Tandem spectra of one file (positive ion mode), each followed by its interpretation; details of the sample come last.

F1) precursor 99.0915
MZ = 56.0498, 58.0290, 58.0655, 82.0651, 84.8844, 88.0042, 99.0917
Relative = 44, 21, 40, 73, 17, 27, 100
annotation = C3H6N+ (loss of C2H5N), -, C3H8N+ (loss of C2H3N), C5H8N+ (loss of NH3), -, -, C5H11N2+ precursor
Result: Composition C5H11N2+; not identified further. (p = 1.00). Retention time: 854 s.

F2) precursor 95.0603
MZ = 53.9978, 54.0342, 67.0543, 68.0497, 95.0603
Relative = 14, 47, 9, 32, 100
annotation = -, C3H4N+ (loss of C2H3N), -, C4H6N+ (loss of HCN), C5H7N2+ precursor
Result: Composition C5H7N2+; not identified further. (p = 1.00). Retention time: 857 s.

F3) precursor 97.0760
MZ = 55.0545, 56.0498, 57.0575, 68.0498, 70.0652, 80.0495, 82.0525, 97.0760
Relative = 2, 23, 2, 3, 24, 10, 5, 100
annotation = C4H7+ (loss of CH2N2), C3H6N+ (loss of C2H3N), -, C4H6N+ (loss of CH3N), C4H8N+ (loss of HCN), C5H6N+ (loss of NH3), -, C5H9N2+ precursor
Result: Composition C5H9N2+; not identified further. (p = 1.00). Retention time: 880 s.

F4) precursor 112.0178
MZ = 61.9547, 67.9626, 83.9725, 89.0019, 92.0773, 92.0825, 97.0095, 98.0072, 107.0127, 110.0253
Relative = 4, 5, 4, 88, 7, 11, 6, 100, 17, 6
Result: Not annotated. Retention time: 887 s.

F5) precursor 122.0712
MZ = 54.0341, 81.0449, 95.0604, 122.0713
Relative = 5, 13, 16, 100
annotation = C3H4N+ (loss of C3H4N2), C4H5N2+ (loss of C2H3N), C5H7N2+ (loss of HCN), C6H8N3+ precursor
Result: Composition C6H8N3+; not identified further. (p = 1.00). Retention time: 888 s.

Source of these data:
Organism: Homo sapiens
Run details: material: urine; method: LC-MS/MS positive, data-dependent MS2 setting IE0; treatment: smokers
Project: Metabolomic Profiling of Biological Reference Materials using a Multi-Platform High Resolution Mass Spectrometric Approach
Tags: Metabolomics, Biofluid
